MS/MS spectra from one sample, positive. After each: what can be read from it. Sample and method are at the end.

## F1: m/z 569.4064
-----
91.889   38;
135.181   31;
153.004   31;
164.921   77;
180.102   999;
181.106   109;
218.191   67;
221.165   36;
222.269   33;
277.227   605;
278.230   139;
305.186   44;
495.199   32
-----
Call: No confident match or formula. Elutes at 4.9 min.

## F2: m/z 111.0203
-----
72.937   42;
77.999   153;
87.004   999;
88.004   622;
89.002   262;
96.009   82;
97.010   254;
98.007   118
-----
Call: Unassigned. Elutes at 5.8 min.

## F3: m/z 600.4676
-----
57.070   469 C4H9+;
71.086   280 C5H11+;
73.029   50;
73.065   48 C4H9O+;
85.101   197 C6H13+;
87.044   85 C4H7O2+;
89.060   999 C4H9O2+;
99.117   43 C7H15+;
111.117   45 C8H15+;
113.132   34 C8H17+;
117.091   77 C6H13O2+;
131.070   37 C6H11O3+;
133.086   454 C6H13O3+;
177.113   161 C8H17O4+
-----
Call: Neutral formula C30H62O10 ([M+NH4]+); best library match Polidocanol, SMILES CCCCCCCCCCCCOCCOCCOCCOCCOCCOCCOCCOCCOCCO. Chain, branch and double-bond positions are not determined. Elutes at 5.8 min.

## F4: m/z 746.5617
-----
57.070   508 C4H9+;
69.070   50 C5H9+;
71.086   407 C5H11+;
73.065   84 C4H9O+;
85.101   268 C6H13+;
87.044   130 C4H7O2+;
89.060   999 C4H9O2+;
97.101   33;
117.091   67 C6H13O2+;
131.070   34;
133.086   477 C6H13O3+;
177.112   76 C8H17O4+
-----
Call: Likely formula C37H76O13 ([M+NH4]+, ion C37H80NO13+). Elutes at 5.8 min.
Structure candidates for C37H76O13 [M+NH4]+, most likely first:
CCCCCCCCCCCCCOCCOCCOCCOCCOCCOCCOCCOCCOCCOCCOCCOCCO: 0.30
CC(C)CCCCCCCCCCOCCOCCOCCOCCOCCOCCOCCOCCOCCOCCOCCOCCO: 0.06
not listed: 0.64

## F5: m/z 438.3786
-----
57.070   608 C4H9+;
71.086   607 C5H11+;
85.101   371 C6H13+;
89.060   999;
90.063   51;
99.117   52 C7H15+;
133.086   683;
134.089   59;
177.112   117;
239.149   284 C10H23O6+;
240.152   45;
371.162   81;
421.352   217 C23H49O6+ (NH3 lost);
422.354   59
-----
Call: Likely formula C23H48O6 ([M+NH4]+, ion C23H52NO6+). Class: Organooxygen compounds. Elutes at 6.0 min.
Structure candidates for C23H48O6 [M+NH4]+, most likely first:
2-[2-[2-[2-(2-tridecoxyethoxy)ethoxy]ethoxy]ethoxy]ethanol, CCCCCCCCCCCCCOCCOCCOCCOCCOCCO: 0.30
not listed: 0.70

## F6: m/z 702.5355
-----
57.070   399 C4H9+;
69.070   40;
71.086   350 C5H11+;
73.065   63 C4H9O+;
85.101   247 C6H13+;
87.044   102 C4H7O2+;
89.060   999 C4H9O2+;
90.063   35;
99.117   30;
117.091   81 C6H13O2+;
131.070   31;
133.086   530 C6H13O3+;
177.112   124 C8H17O4+;
226.951   39
-----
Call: Likely formula C35H72O12 ([M+NH4]+, ion C35H76NO12+). Class: Organooxygen compounds. Elutes at 6.0 min.
Structure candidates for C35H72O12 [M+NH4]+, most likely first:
CCCCCCCCCCCCCOCCOCCOCCOCCOCCOCCOCCOCCOCCOCCOCCO: 0.30
CC(C)CCCCCCCCCCOCCOCCOCCOCCOCCOCCOCCOCCOCCOCCOCCO: 0.08
not listed: 0.62

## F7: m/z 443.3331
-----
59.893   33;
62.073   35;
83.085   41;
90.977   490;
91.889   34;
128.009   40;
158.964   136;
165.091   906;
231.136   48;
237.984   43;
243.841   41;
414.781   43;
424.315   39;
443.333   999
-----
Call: Unknown. Elutes at 6.1 min.

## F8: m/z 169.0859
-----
79.054   132 C6H7+ (C3H6O3 lost);
81.070   318 C6H9+ (C3H4O3 lost);
89.060   93 C4H9O2+ (C5H4O lost);
89.071   132;
95.085   109 C7H11+ (C2H2O3 lost);
109.065   999 C7H9O+ (C2H4O2 lost);
111.044   795 C6H7O2+ (C3H6O lost);
111.080   229 C7H11O+ (C2H2O2 lost);
123.081   472 C8H11O+ (CH2O2 lost);
125.096   99 C8H13O+ (CO2 lost);
127.075   309 C7H11O2+ (C2H2O lost);
146.030   151;
151.076   109 C9H11O2+ (H2O lost);
169.086   411 precursor
-----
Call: Likely formula C9H12O3 ([M+H]+, ion C9H13O3+). Elutes at 6.1 min.
Structure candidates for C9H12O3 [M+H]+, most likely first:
3-methyl-2-(3-oxobutyl)-2H-furan-5-one, CC(=O)CCC1OC(=O)C=C1C: 0.13
3,5-dimethyl-5-(2-oxopropyl)furan-2-one, CC(=O)CC1(C)C=C(C)C(=O)O1: 0.05
CC(=O)CCC1=C(C)COC1=O (in silico): 0.04
not listed: 0.78

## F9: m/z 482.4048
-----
57.070   332 C4H9+;
71.086   330 C5H11+;
85.101   213 C6H13+;
89.060   999;
90.063   45;
133.086   539;
134.089   32;
177.112   125;
283.175   146 C12H27O7+;
465.378   42 C25H53O7+ (NH3 lost)
-----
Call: Likely formula C25H52O7 ([M+NH4]+, ion C25H56NO7+). Elutes at 6.2 min.
Structure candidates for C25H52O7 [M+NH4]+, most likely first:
CCCCCCCCCCCCCOCCOCCOCCOCCOCCOCCO: 0.30
CC(C)CCCCCCCCCCOCCOCCOCCOCCOCCOCCO: 0.11
not listed: 0.59

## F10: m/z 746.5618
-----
57.070   200 C4H9+;
71.086   221 C5H11+;
73.065   51 C4H9O+;
85.101   168 C6H13+;
87.044   131 C4H7O2+;
89.060   999 C4H9O2+;
91.889   57;
117.091   72 C6H13O2+;
133.086   483 C6H13O3+;
177.112   110 C8H17O4+;
258.304   52;
265.050   50;
395.794   55;
590.193   51
-----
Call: Likely formula C37H76O13 ([M+NH4]+, ion C37H80NO13+). Elutes at 6.2 min.
Structure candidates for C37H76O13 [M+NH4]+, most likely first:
CCCCCCCCCCCCCOCCOCCOCCOCCOCCOCCOCCOCCOCCOCCOCCOCCO: 0.30
CC(C)CCCCCCCCCCOCCOCCOCCOCCOCCOCCOCCOCCOCCOCCOCCOCCO: 0.06
not listed: 0.64

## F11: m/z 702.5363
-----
57.070   215 C4H9+;
71.086   192 C5H11+;
73.065   80 C4H9O+;
85.101   127 C6H13+;
87.044   117 C4H7O2+;
89.060   999 C4H9O2+;
90.063   61;
90.977   71;
91.888   62;
117.091   58 C6H13O2+;
133.086   509 C6H13O3+;
158.964   100;
177.112   90 C8H17O4+;
226.951   223
-----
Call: Likely formula C35H72O12 ([M+NH4]+, ion C35H76NO12+). Class: Organooxygen compounds. Elutes at 6.2 min.
Structure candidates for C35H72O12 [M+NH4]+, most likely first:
CCCCCCCCCCCCCOCCOCCOCCOCCOCCOCCOCCOCCOCCOCCOCCO: 0.30
CC(C)CCCCCCCCCCOCCOCCOCCOCCOCCOCCOCCOCCOCCOCCOCCO: 0.08
not listed: 0.62

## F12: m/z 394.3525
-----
57.070   344 C4H9+;
71.086   343 C5H11+;
85.101   234 C6H13+;
89.060   999;
90.063   40;
107.070   59 C4H11O3+;
133.086   532;
134.090   32;
151.096   76 C6H15O4+;
177.112   101;
195.123   946 C8H19O5+;
196.126   84;
377.326   295 C21H45O5+ (NH3 lost);
378.329   69
-----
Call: Likely formula C21H44O5 ([M+NH4]+, ion C21H48NO5+). Class: Organooxygen compounds. Elutes at 6.2 min.
Structure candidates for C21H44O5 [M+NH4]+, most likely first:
2-[2-[2-(2-tridecoxyethoxy)ethoxy]ethoxy]ethanol, CCCCCCCCCCCCCOCCOCCOCCOCCO: 0.30
2-[2-[2-[2-(11-methyldodecoxy)ethoxy]ethoxy]ethoxy]ethanol, CC(C)CCCCCCCCCCOCCOCCOCCOCCO: 0.05
not listed: 0.65

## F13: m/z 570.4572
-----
57.070   141 C4H9+;
71.086   154 C5H11+;
73.065   31;
85.101   99 C6H13+;
87.044   30;
89.060   999 C4H9O2+;
90.063   40;
133.086   547 C6H13O3+;
134.090   38;
177.112   110 C8H17O4+;
371.227   64 C16H35O9+
-----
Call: Likely formula C29H60O9 ([M+NH4]+, ion C29H64NO9+). Class: Organooxygen compounds. Elutes at 6.3 min.
Structure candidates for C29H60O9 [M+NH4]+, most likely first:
CCCCCCCCCCCC(C)OCCOCCOCCOCCOCCOCCOCCOCCO: 0.26
CCCCCCCCCCCCCOCCOCCOCCOCCOCCOCCOCCOCCO: 0.14
CCCCCCCCCCC(CC)OCCOCCOCCOCCOCCOCCOCCOCCO (in silico): 0.04
CCCCCCC(CCCCCC)OCCOCCOCCOCCOCCOCCOCCOCCO (in silico): 0.03
not listed: 0.53

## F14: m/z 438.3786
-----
57.070   132 C4H9+;
71.086   111 C5H11+;
85.101   77 C6H13+;
89.060   999;
90.063   46;
133.086   608;
134.089   48;
151.096   40 C6H15O4+;
177.112   67;
195.123   36;
239.149   533 C10H23O6+;
240.152   61;
421.352   34
-----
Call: Likely formula C23H48O6 ([M+NH4]+, ion C23H52NO6+). Elutes at 6.3 min.
Structure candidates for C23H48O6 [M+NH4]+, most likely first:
2-[2-[2-[2-(2-tridecoxyethoxy)ethoxy]ethoxy]ethoxy]ethanol, CCCCCCCCCCCCCOCCOCCOCCOCCOCCO: 0.13
CCCCCCCCCCCC(C)OCCOCCOCCOCCOCCO (in silico): 0.08
CCCCCCCC(CCCCC)OCCOCCOCCOCCOCCO: 0.03
not listed: 0.76

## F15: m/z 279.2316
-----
57.070   78 C4H9+;
64.978   255;
67.055   735 C5H7+;
69.070   72 C5H9+;
81.070   999 C6H9+;
90.977   171;
93.070   71 C7H9+;
95.086   709 C7H11+;
107.086   73 C8H11+;
109.101   648 C8H13+;
123.117   297 C9H15+;
137.133   144 C10H17+;
149.023   553;
279.231   195 precursor
-----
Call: The ion is C18H31O2+. Elutes at 6.4 min.

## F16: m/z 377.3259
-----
57.070   189 C4H9+;
59.050   67 C3H7O+;
71.086   141 C5H11+;
85.101   119 C6H13+;
89.060   999;
90.977   314;
97.065   108 C6H9O+;
106.951   70;
133.086   566;
151.097   130 C6H15O4+;
184.889   106;
195.123   485 C8H19O5+;
196.126   65;
242.848   66
-----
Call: Likely formula C21H44O5 ([M+H]+, ion C21H45O5+). Elutes at 6.4 min.
Structure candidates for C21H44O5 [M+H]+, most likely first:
2-[2-[2-(2-tridecoxyethoxy)ethoxy]ethoxy]ethanol, CCCCCCCCCCCCCOCCOCCOCCOCCO: 0.46
2-[2-[2-[2-(11-methyldodecoxy)ethoxy]ethoxy]ethoxy]ethanol, CC(C)CCCCCCCCCCOCCOCCOCCOCCO: 0.03
not listed: 0.51

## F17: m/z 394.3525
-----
57.070   119 C4H9+;
71.086   115 C5H11+;
85.101   48 C6H13+;
89.060   999;
90.063   40;
107.070   63 C4H11O3+;
133.086   500;
134.090   36;
151.097   107 C6H15O4+;
177.112   90;
195.123   889 C8H19O5+;
196.126   92;
377.326   61 C21H45O5+ (NH3 lost)
-----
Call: Likely formula C21H44O5 ([M+NH4]+, ion C21H48NO5+). Elutes at 6.4 min.
Structure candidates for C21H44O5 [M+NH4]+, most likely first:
2-[2-[2-(2-tridecoxyethoxy)ethoxy]ethoxy]ethanol, CCCCCCCCCCCCCOCCOCCOCCOCCO: 0.30
2-[2-[2-[2-(11-methyldodecoxy)ethoxy]ethoxy]ethoxy]ethanol, CC(C)CCCCCCCCCCOCCOCCOCCOCCO: 0.05
not listed: 0.65

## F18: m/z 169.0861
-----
81.070   289 C6H9+ (C3H4O3 lost);
89.060   141 C4H9O2+ (C5H4O lost);
89.071   87;
100.112   255;
109.065   999 C7H9O+ (C2H4O2 lost);
110.068   138;
111.044   573 C6H7O2+ (C3H6O lost);
111.080   150 C7H11O+ (C2H2O2 lost);
123.081   531 C8H11O+ (CH2O2 lost);
124.112   115;
125.071   91;
127.075   348 C7H11O2+ (C2H2O lost);
151.076   159 C9H11O2+ (H2O lost);
169.086   427 precursor
-----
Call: Likely formula C9H12O3 ([M+H]+, ion C9H13O3+). Elutes at 6.5 min.
Structure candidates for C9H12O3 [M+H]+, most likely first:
3,5-dimethyl-5-(2-oxopropyl)furan-2-one, CC(=O)CC1(C)C=C(C)C(=O)O1: 0.11
3-methyl-2-(3-oxobutyl)-2H-furan-5-one, CC(=O)CCC1OC(=O)C=C1C: 0.09
2-(3-oxobutyl)cyclopentane-1,3-dione, CC(=O)CCC1C(=O)CCC1=O: 0.04
CC(=O)CCC1=C(C)COC1=O (in silico): 0.04
not listed: 0.72

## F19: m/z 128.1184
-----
55.055   76 C4H7+ (C2H7N3 lost);
58.066   95 C3H8N+ (C3H6N2 lost);
59.061   178 C2H7N2+ (C4H7N lost);
60.045   90;
70.065   407 C4H8N+ (C2H6N2 lost);
82.065   133 C5H8N+ (CH6N2 lost);
83.060   96 C4H7N2+ (C2H7N lost);
84.044   431;
84.081   140 C5H10N+ (CH4N2 lost);
85.076   191 C4H9N2+ (C2H5N lost);
86.006   82;
86.060   89;
111.092   999 C6H11N2+ (NH3 lost);
128.118   110 precursor
-----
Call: The ion is C6H14N3+. Elutes at 6.5 min.

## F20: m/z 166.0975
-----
59.061   64 C2H7N2+;
83.060   105 C4H7N2+ (C4H5NO lost);
84.960   104;
107.060   85 C6H7N2+ (C2H5NO lost);
109.076   36;
120.081   110;
124.087   999 C6H10N3+ (C2H2O lost);
125.071   129 C6H9N2O+ (C2H3N lost);
125.082   210;
125.090   74;
148.087   124 C8H10N3+ (H2O lost);
149.071   32;
150.103   40;
166.098   436 precursor
-----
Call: Likely formula C8H11N3O ([M+H]+, ion C8H12N3O+). Elutes at 6.7 min.
Structure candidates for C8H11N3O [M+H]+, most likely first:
N-(2,5-dimethylpyrimidin-4-yl)acetamide, CC(=O)Nc1nc(C)ncc1C (in silico): 0.09
CC(=O)Nc1cnc(C)nc1C (in silico): 0.04
CC(=O)Nc1nc(C)cnc1C (in silico): 0.04
not listed: 0.83

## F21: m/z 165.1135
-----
59.061   115 C2H7N2+;
83.060   177 C4H7N2+ (C4H6N2 lost);
84.960   54;
107.060   138 C6H7N2+ (C2H6N2 lost);
120.081   89;
124.087   999 C6H10N3+ (C2H3N lost);
125.071   83;
125.082   109 C5H9N4+ (C3H4 lost);
148.087   226 C8H10N3+ (NH3 lost);
149.071   31;
165.114   235 precursor
-----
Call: The ion is C8H13N4+. Elutes at 6.7 min.

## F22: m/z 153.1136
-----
70.065   204 C4H8N+ (C3H5N3 lost);
88.004   271;
89.002   469;
95.060   253 C5H7N2+ (C2H6N2 lost);
95.085   171;
98.007   203;
109.076   138 C6H9N2+ (CH4N2 lost);
110.071   228 C5H8N3+ (C2H5N lost);
111.080   192;
111.092   394 C6H11N2+ (CH2N2 lost);
112.087   999 C5H10N3+ (C2H3N lost);
113.964   197;
136.087   371 C7H10N3+ (NH3 lost);
153.114   755 precursor
-----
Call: The ion is C7H13N4+. Elutes at 6.8 min.

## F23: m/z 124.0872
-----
68.050   6 C4H6N+ (C2H4N2 lost);
81.045   22 C4H5N2+ (C2H5N lost);
82.053   30;
83.060   101 C4H7N2+ (C2H3N lost);
84.044   98;
96.068   6;
97.076   6 C5H9N2+ (HCN lost);
107.060   22 C6H7N2+ (NH3 lost);
124.087   999 precursor
-----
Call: The ion is C6H10N3+. Elutes at 6.9 min.

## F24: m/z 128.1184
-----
58.066   37;
59.061   185 C2H7N2+ (C4H7N lost);
60.045   82;
70.065   491 C4H8N+ (C2H6N2 lost);
83.060   68 C4H7N2+ (C2H7N lost);
84.044   59;
84.081   36;
85.076   308 C4H9N2+ (C2H5N lost);
86.060   46;
111.092   999 C6H11N2+ (NH3 lost);
112.095   69;
128.118   124 precursor
-----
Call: The ion is C6H14N3+. Elutes at 6.9 min.
Structure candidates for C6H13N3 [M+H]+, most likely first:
2-(2-methyl-4,5-dihydroimidazol-1-yl)ethanamine, CC1=NCCN1CCN: 0.10
not listed: 0.90

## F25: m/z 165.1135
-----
59.061   116 C2H7N2+;
83.060   195 C4H7N2+ (C4H6N2 lost);
107.060   156 C6H7N2+ (C2H6N2 lost);
109.076   32;
120.081   48;
122.072   55 C6H8N3+ (C2H5N lost);
123.079   55;
124.087   999 C6H10N3+ (C2H3N lost);
125.071   104;
125.082   219 C5H9N4+ (C3H4 lost);
148.087   205 C8H10N3+ (NH3 lost);
165.114   220 precursor
-----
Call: The ion is C8H13N4+. Elutes at 6.9 min.

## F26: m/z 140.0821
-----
58.029   85 C2H4NO+ (C4H6N2 lost);
59.061   95 C2H7N2+ (C4H3NO lost);
70.065   85 C4H8N+ (C2H2N2O lost);
74.097   573;
95.060   74 C5H7N2+ (CH3NO lost);
97.076   85 C5H9N2+ (HNCO lost);
98.071   999 C4H8N3+ (C2H2O lost);
99.055   195 C4H7N2O+ (C2H3N lost);
99.092   76;
100.051   67 C3H6N3O+ (C3H4 lost);
113.964   90;
116.972   299;
122.071   423 C6H8N3+ (H2O lost);
140.082   335 precursor
-----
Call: Likely formula C6H9N3O ([M+H]+, ion C6H10N3O+). Elutes at 6.9 min.

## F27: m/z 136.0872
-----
55.030   103 C2H3N2+ (C5H7N lost);
55.042   165;
56.050   100 C3H6N+ (C4H4N2 lost);
68.050   239 C4H6N+ (C3H4N2 lost);
93.045   110 C5H5N2+ (C2H5N lost);
94.053   104 C5H6N2+•;
95.060   726 C5H7N2+ (C2H3N lost);
96.056   390 C4H6N3+ (C3H4 lost);
96.068   298;
97.040   100;
109.076   436 C6H9N2+ (HCN lost);
111.055   683;
134.072   144;
136.087   999 precursor
-----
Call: The ion is C7H10N3+. Elutes at 6.9 min.

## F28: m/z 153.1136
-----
70.065   216 C4H8N+ (C3H5N3 lost);
71.061   90 C3H7N2+ (C4H6N2 lost);
72.081   99 C4H10N+ (C3H3N3 lost);
85.076   145 C4H9N2+ (C3H4N2 lost);
89.002   131;
95.060   223 C5H7N2+ (C2H6N2 lost);
109.076   112 C6H9N2+ (CH4N2 lost);
110.071   220 C5H8N3+ (C2H5N lost);
111.079   176;
111.092   371 C6H11N2+ (CH2N2 lost);
112.087   999 C5H10N3+ (C2H3N lost);
114.103   102 C5H12N3+ (C2HN lost);
136.087   225 C7H10N3+ (NH3 lost);
153.114   775 precursor
-----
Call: The ion is C7H13N4+. Elutes at 7.0 min.

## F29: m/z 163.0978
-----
54.034   340 C3H4N+;
81.045   358 C4H5N2+ (C4H6N2 lost);
82.053   306;
83.060   185 C4H7N2+ (C4H4N2 lost);
95.060   138 C5H7N2+ (C3H4N2 lost);
97.076   142 C5H9N2+ (C3H2N2 lost);
107.060   130 C6H7N2+ (C2H4N2 lost);
122.071   951 C6H8N3+ (C2H3N lost);
123.079   376 C6H9N3+•;
124.087   211 C6H10N3+ (C2HN lost);
136.087   324 C7H10N3+ (HCN lost);
140.082   128;
148.087   219;
163.098   999 precursor
-----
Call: The ion is C8H11N4+. Elutes at 7.1 min.

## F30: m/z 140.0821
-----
58.029   102 C2H4NO+ (C4H6N2 lost);
59.061   78 C2H7N2+ (C4H3NO lost);
70.065   64 C4H8N+ (C2H2N2O lost);
74.097   355;
81.045   63 C4H5N2+ (C2H5NO lost);
95.060   128 C5H7N2+ (CH3NO lost);
97.076   87 C5H9N2+ (HNCO lost);
98.071   999 C4H8N3+ (C2H2O lost);
99.055   176 C4H7N2O+ (C2H3N lost);
100.050   64 C3H6N3O+ (C3H4 lost);
100.087   69;
116.972   161;
122.071   435 C6H8N3+ (H2O lost);
140.082   340 precursor
-----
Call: Likely formula C6H9N3O ([M+H]+, ion C6H10N3O+). Elutes at 7.1 min.
